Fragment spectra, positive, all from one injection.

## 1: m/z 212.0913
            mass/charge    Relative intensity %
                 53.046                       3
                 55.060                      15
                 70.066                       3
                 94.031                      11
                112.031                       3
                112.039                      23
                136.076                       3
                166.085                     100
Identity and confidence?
C10H14NO4+; most likely C10H13NO4 as [M+H]+. No structure assigned. Eluted at 10.1 min.
Peaks:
- 166.085 = C9H12NO2+ loss of CH2O2
- 112.039 = C5H6NO2+

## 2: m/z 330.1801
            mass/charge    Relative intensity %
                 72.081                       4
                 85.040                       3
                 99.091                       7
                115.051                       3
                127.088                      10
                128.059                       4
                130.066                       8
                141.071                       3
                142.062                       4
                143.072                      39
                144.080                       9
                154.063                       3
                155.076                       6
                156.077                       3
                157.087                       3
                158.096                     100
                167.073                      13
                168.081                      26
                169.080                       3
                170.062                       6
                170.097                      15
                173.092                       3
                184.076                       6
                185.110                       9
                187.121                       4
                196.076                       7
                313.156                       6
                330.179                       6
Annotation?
C18H24N3O3+; most likely C18H23N3O3 as [M+H]+. No structure assigned. Eluted at 10.4 min.
Chance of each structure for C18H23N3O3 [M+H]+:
- CC1NC(C(=O)NC(C(=O)O)C(C)C)Cc2c1[nH]c1ccccc21 (in silico), p=13%
- none of these, p=87%
Peaks:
- 330.179 = C18H24N3O3+ precursor
- 313.156 = C18H21N2O3+ loss of NH3
- 196.076 = C13H10NO+
- 184.076 = C12H10NO+
- 170.097 = C12H12N+
- 168.081 = C12H10N+
- 167.073 = C12H9N+•
- 158.096 = C11H12N+
- 144.080 = C10H10N+
- 143.072 = C10H9N+•
- 130.066 = C9H8N+
- 127.088 = C6H11N2O+
- 99.091 = C5H11N2+
- 72.081 = C4H10N+

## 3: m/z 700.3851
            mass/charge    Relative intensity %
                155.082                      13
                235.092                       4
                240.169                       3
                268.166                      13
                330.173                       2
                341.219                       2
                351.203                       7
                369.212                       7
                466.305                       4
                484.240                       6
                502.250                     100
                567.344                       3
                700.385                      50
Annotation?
C31H54N7O11+; most likely C31H53N7O11 as [M+H]+. No structure assigned. Eluted at 10.1 min.
Peaks:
- 700.385 = C31H54N7O11+ precursor
- 268.166 = C13H22N3O3+
- 155.082 = C7H11N2O2+

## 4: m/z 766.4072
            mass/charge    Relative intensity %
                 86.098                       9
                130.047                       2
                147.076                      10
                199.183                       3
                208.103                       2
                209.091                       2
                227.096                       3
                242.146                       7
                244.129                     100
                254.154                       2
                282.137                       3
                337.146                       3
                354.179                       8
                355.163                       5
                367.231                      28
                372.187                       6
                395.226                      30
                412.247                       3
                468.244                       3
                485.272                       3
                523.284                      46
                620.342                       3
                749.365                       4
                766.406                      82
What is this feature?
C34H56N9O11+; most likely C34H55N9O11 as [M+H]+. No structure assigned. Eluted at 10.4 min.
Peaks:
- 766.406 = C34H56N9O11+ precursor
- 147.076 = C5H11N2O3+
- 86.098 = C5H12N+

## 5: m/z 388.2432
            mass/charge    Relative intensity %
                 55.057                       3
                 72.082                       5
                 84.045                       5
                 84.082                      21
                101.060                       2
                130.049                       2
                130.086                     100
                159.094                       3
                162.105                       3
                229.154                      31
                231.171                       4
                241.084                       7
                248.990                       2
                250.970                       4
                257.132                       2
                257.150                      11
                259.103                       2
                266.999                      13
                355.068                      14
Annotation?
C18H34N3O6+; most likely C18H33N3O6 as [M+H]+. No structure assigned. Eluted at 10.1 min.
Peaks:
- 257.150 = C12H21N2O4+
- 229.154 = C11H21N2O3+
- 130.086 = C6H12NO2+
- 84.082 = C5H10N+
- 84.045 = C4H6NO+

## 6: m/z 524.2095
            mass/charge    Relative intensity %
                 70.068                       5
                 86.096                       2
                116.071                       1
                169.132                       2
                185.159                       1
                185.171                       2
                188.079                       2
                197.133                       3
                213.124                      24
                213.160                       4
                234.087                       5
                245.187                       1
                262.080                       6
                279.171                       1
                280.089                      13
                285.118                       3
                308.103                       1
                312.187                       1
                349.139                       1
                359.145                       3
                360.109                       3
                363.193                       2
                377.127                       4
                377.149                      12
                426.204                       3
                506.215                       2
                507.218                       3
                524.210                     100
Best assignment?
C24H31N5NaO7+; most likely C24H31N5O7 as [M+Na]+. No structure assigned. Eluted at 10.4 min.
Chance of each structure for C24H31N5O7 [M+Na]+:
- NC(=O)CCC(NC(=O)C1CCC(=O)N1)C(=O)N1CCCC1C(=O)NC(Cc1ccccc1)C(=O)O (in silico), p=11%
- none of these, p=89%
Peaks:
- 524.210 = C24H31N5NaO7+ precursor
- 426.204 = C23H28N3O5+ loss of CH3N2NaO2
- 197.133 = C15H17+
- 169.132 = C7H18N2NaO+
- 116.071 = C5H10NO2+
- 86.096 = C5H12N+

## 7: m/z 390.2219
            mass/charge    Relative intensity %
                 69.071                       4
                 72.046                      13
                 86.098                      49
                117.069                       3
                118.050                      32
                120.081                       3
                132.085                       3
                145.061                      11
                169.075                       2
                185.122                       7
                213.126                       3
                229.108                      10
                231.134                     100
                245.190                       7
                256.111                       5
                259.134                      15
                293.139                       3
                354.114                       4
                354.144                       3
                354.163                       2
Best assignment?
C17H32N3O7+; most likely C17H31N3O7 as [M+H]+. No structure assigned. Eluted at 10.1 min.
Peaks:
- 259.134 = C16H19O3+
- 231.134 = C10H19N2O4+
- 229.108 = C11H17O5+
- 145.061 = C5H9N2O3+
- 118.050 = C4H8NO3+

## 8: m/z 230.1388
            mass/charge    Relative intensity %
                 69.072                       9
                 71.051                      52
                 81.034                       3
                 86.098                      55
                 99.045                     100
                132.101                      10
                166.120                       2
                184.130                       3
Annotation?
C11H20NO4+; most likely C11H19NO4 as [M+H]+. No structure assigned. Eluted at 10.2 min.
Chance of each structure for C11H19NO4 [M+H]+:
- 4-methyl-2-(4-oxopentanoylamino)pentanoic acid, CC(=O)CCC(=O)NC(CC(C)C)C(=O)O, p=28%
- none of these, p=72%
Peaks:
- 99.045 = C5H7O2+
- 86.098 = C5H12N+

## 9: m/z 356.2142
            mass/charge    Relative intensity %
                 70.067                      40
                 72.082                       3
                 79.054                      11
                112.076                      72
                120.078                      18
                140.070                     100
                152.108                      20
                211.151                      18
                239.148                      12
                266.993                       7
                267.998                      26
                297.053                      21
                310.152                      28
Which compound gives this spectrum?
C17H30N3O5+; most likely C17H29N3O5 as [M+H]+. No structure assigned. Eluted at 10.3 min.
Chance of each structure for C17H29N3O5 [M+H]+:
- CC(=O)N1CCCC1C(=O)NC(C(=O)NC(C(=O)O)C(C)C)C(C)C (in silico), p=15%
- none of these, p=85%
Peaks:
- 310.152 = C15H22N2O5+•
- 152.108 = C9H14NO+
- 140.070 = C7H10NO2+
- 112.076 = C6H10NO+
- 79.054 = C6H7+

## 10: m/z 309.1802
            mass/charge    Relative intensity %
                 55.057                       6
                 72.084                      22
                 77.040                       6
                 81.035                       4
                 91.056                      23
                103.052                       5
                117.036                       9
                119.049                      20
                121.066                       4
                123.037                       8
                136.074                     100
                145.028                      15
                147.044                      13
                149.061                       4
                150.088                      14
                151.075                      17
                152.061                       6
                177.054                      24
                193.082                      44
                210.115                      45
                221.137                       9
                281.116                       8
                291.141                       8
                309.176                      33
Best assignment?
C16H25N2O4+; most likely C16H24N2O4 as [M+H]+. No structure assigned. Eluted at 10.5 min.
Chance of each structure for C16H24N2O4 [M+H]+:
- CCOC(=O)C(Cc1ccc(O)cc1)NC(=O)C(N)C(C)C (in silico), p=20%
- none of these, p=80%
Peaks:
- 210.115 = C14H14N2+•
- 177.054 = C10H9O3+
- 151.075 = C9H11O2+
- 149.061 = C9H9O2+
- 147.044 = C9H7O2+
- 145.028 = C9H5O2+
- 119.049 = C8H7O+

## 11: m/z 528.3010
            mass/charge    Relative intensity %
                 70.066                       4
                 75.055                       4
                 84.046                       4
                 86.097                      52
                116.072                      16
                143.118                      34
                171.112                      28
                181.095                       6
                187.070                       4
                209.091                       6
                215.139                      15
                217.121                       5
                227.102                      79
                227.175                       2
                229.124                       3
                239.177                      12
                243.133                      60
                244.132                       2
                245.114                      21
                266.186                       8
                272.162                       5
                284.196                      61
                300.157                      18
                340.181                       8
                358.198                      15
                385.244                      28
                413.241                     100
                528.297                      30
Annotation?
C24H42N5O8+; most likely C24H41N5O8 as [M+H]+. No structure assigned. Eluted at 10.5 min.
Peaks:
- 413.241 = C19H33N4O6+
- 385.244 = C18H33N4O5+
- 358.198 = C16H28N3O6+
- 340.181 = C11H26N5O7+
- 284.196 = C14H26N3O3+
- 266.186 = C14H24N3O2+
- 245.114 = C10H17N2O5+
- 239.177 = C13H23N2O2+
- 227.102 = C10H15N2O4+
- 215.139 = C10H19N2O3+
- 209.091 = C10H13N2O3+
- 143.118 = C7H15N2O+
- 116.072 = C5H10NO2+
- 86.097 = C5H12N+
- 75.055 = C2H7N2O+
- 70.066 = C4H8N+

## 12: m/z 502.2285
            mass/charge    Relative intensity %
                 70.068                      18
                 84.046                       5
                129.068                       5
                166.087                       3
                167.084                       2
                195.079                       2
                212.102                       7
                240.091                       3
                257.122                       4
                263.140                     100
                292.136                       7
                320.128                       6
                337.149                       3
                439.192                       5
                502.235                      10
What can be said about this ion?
C24H32N5O7+; most likely C24H31N5O7 as [M+H]+. No structure assigned. Eluted at 10.3 min.
Chance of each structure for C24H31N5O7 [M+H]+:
- NC(=O)CCC(NC(=O)C1CCC(=O)N1)C(=O)N1CCCC1C(=O)NC(Cc1ccccc1)C(=O)O (in silico), p=17%
- none of these, p=83%
Peaks:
- 502.235 = C24H32N5O7+ precursor
- 320.128 = C20H18NO3+
- 263.140 = C14H19N2O3+
- 212.102 = C9H14N3O3+

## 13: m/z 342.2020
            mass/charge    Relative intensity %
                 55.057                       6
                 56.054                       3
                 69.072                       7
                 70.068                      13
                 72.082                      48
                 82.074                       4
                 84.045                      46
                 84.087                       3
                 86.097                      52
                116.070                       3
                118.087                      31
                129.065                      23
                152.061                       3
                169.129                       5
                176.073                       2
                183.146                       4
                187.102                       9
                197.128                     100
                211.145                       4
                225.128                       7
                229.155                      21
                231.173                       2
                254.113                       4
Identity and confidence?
Composition C16H28N3O5+; not identified further. Eluted at 10.4 min.
Chance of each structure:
- Glu-Ile-Val, CCC(C)C(NC(=O)C(N)CCC(=O)O)C(=O)NC(C(=O)O)C(C)C as [M+H-H2O]+, p=11%
- CCC(C)C(NC(=O)C1CCC(=O)N1)C(=O)NC(C(=O)O)C(C)C as [M+H]+ (in silico), p=9%
- none of these, p=80%
Peaks:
- 254.113 = C11H16N3O4+ loss of C5H12O
- 229.155 = C11H21N2O3+
- 211.145 = C11H19N2O2+
- 197.128 = C10H17N2O2+
- 129.065 = C5H9N2O2+
- 118.087 = C5H12NO2+
- 86.097 = C5H12N+
- 84.045 = C4H6NO+

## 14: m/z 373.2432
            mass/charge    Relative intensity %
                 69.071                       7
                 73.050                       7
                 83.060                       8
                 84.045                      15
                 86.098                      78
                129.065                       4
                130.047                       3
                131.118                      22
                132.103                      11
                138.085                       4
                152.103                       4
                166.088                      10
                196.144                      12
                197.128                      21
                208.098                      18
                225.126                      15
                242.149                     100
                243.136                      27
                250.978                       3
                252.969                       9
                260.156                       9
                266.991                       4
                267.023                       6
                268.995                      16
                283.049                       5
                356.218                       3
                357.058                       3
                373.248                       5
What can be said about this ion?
C17H33N4O5+; most likely C17H32N4O5 as [M+H]+. No structure assigned. Eluted at 10.4 min.
Peaks:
- 373.248 = C17H33N4O5+ precursor
- 243.136 = C14H17N3O+•
- 242.149 = C11H20N3O3+
- 225.126 = C14H15N3+•
- 197.128 = C10H17N2O2+
- 196.144 = C10H18N3O+
- 131.118 = C6H15N2O+
- 129.065 = C5H9N2O2+
- 84.045 = C4H6NO+
- 83.060 = C4H7N2+
- 69.071 = C5H9+

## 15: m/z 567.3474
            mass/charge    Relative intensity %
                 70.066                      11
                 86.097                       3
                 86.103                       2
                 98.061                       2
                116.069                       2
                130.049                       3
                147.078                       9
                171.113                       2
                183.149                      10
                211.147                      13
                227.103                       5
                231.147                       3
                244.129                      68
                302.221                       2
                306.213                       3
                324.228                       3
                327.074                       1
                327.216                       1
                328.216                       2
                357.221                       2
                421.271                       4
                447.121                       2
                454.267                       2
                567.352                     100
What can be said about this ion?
C27H47N6O7+; most likely C27H46N6O7 as [M+H]+. No structure assigned. Eluted at 10.1 min.
Chance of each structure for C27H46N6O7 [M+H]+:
- CCC(C)C(NC(=O)C1CCCN1)C(=O)NC(CC(C)C)C(=O)N1CCCC1C(=O)NC(CCC(N)=O)C(=O)O (in silico), p=9%
- CC(C)CC(N)C(=O)N1CCCC1C(=O)NC(CC(C)C)C(=O)N1CCCC1C(=O)NC(CCC(N)=O)C(=O)O (in silico), p=3%
- none of these, p=88%
Peaks:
- 567.352 = C27H47N6O7+ precursor
- 324.228 = C17H30N3O3+
- 306.213 = C12H28N5O4+
- 244.129 = C10H18N3O4+
- 183.149 = C10H19N2O+
- 147.078 = C5H11N2O3+
- 70.066 = C4H8N+

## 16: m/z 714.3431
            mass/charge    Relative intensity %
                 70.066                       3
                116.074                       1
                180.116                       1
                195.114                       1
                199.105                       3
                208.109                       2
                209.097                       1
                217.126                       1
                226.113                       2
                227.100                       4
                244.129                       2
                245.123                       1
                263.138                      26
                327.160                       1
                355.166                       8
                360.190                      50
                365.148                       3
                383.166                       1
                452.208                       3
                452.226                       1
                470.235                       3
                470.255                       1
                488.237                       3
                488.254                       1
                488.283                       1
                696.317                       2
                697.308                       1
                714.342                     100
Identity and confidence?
C34H48N7O10+; most likely C34H47N7O10 as [M+H]+. No structure assigned. Eluted at 10.6 min.
Peaks:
- 714.342 = C34H48N7O10+ precursor
- 263.138 = C14H19N2O3+
- 227.100 = C5H15N4O6+
- 208.109 = C10H14N3O2+
- 199.105 = C4H15N4O5+
- 70.066 = C4H8N+

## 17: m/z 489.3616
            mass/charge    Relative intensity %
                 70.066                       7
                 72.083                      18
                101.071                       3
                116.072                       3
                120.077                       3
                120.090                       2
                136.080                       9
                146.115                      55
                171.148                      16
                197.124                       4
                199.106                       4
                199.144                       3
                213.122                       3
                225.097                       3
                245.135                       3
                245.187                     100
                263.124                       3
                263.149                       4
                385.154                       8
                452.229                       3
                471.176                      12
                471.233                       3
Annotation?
Composition C24H49N4O6+; not identified further. Eluted at 10.4 min.
Peaks:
- 245.187 = C12H25N2O3+
- 171.148 = C9H19N2O+
- 70.066 = C4H8N+

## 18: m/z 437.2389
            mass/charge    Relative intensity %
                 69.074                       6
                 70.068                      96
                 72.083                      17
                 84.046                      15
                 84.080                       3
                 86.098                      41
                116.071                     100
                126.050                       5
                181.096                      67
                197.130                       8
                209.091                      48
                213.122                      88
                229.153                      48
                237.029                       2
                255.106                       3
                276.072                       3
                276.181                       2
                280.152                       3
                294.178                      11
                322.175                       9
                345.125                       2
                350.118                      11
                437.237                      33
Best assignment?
C21H33N4O6+; most likely C21H32N4O6 as [M+H]+. No structure assigned. Likely class: Polypeptides. Eluted at 10.7 min.
Peaks:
- 437.237 = C21H33N4O6+ precursor
- 322.175 = C16H24N3O4+
- 213.122 = C10H17N2O3+
- 209.091 = C10H13N2O3+
- 197.130 = C10H17N2O2+
- 181.096 = C9H13N2O2+
- 116.071 = C5H10NO2+
- 86.098 = C5H12N+

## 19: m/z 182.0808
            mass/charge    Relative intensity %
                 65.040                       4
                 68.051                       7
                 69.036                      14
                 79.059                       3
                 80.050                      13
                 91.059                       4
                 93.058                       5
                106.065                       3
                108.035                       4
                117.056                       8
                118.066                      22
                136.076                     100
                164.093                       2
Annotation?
C9H12NO3+; most likely C9H11NO3 as [M+H]+. No structure assigned. Eluted at 10.2 min.
Chance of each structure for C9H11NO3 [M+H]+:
- 4-(2-Formyl-1H-pyrrol-1-yl)butanoic acid, O=Cc1cccn1CCCC(=O)O, p=8%
- 4-(3-formylpyrrol-1-yl)butanoic acid, O=Cc1ccn(CCCC(=O)O)c1, p=3%
- none of these, p=89%
Peaks:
- 136.076 = C8H10NO+ loss of CH2O2
- 118.066 = C8H8N+ loss of CH2O2 + H2O
- 117.056 = C5H9O3+ loss of C4H3N
- 80.050 = C5H6N+
- 68.051 = C4H6N+

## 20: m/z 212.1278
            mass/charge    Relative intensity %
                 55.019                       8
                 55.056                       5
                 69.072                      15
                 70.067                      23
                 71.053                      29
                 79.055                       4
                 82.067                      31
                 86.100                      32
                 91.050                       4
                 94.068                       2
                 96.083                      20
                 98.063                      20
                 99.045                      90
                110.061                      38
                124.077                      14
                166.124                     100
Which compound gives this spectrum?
Composition C11H18NO3+; not identified further. Eluted at 10.8 min.
Chance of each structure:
- 4-methyl-2-(4-oxopentanoylamino)pentanoic acid, CC(=O)CCC(=O)NC(CC(C)C)C(=O)O as [M+H-H2O]+, p=39%
- 4-methyl-2-(pent-4-ynoylamino)pentanoic acid, C#CCCC(=O)NC(CC(C)C)C(=O)O as [M+H]+, p=3%
- none of these, p=58%
Peaks:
- 166.124 = C10H16NO+ loss of CH2O2
- 124.077 = C7H10NO+ loss of C4H8O2
- 110.061 = C6H8NO+
- 99.045 = C5H7O2+
- 79.055 = C6H7+

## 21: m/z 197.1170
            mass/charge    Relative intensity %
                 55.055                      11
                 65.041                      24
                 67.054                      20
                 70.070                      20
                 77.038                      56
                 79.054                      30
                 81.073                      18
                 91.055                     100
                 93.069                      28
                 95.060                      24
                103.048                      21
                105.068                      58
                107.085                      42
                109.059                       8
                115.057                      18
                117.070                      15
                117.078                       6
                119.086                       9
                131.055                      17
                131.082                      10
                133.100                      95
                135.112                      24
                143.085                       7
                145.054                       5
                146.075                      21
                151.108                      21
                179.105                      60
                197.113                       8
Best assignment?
Composition C11H17O3+; not identified further. Eluted at 10.1 min.
Chance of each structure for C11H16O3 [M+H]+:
- Loliolide, CC1(C)CC(O)CC2(C)OC(=O)C=C12, p=24%
- CC1(CO)CCCC2(C)OC(=O)C=C12 (in silico), p=3%
- none of these, p=73%
Peaks:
- 143.085 = C11H11+ loss of 3 H2O
- 133.100 = C10H13+ loss of CH2O2 + H2O
- 119.086 = C9H11+ loss of C2H6O3
- 117.070 = C9H9+ loss of C2H8O3
- 107.085 = C8H11+ loss of C3H6O3
- 93.069 = C7H9+
- 91.055 = C7H7+
- 79.054 = C6H7+
- 77.038 = C6H5+
- 67.054 = C5H7+
- 55.055 = C4H7+

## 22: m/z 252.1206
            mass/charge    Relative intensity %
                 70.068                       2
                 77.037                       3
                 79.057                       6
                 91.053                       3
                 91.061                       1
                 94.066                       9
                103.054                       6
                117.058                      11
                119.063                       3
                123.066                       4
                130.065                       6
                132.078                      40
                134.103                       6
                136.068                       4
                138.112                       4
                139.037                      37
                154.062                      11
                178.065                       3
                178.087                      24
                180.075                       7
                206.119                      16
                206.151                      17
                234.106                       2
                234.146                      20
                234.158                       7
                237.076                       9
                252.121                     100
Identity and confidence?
C11H19NNaO4+; most likely C11H19NO4 as [M+Na]+. No structure assigned. Another ion of the same compound would help confirm this. Eluted at 10.2 min.
Peaks:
- 252.121 = C11H19NNaO4+ precursor
- 178.087 = C10H12NO2+ loss of CH7NaO2
- 139.037 = C5H8NaO3+
- 132.078 = C7H11NNa+
- 130.065 = C9H8N+
- 123.066 = C4H11O4+
- 117.058 = C8H7N+•
- 103.054 = C8H7+
- 94.066 = C6H8N+
- 91.053 = C7H7+

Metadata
Source given for the study: vinegar
MS platform: Agilent 5977B,  TripleTOF5600
Material: commercial vinegar
Data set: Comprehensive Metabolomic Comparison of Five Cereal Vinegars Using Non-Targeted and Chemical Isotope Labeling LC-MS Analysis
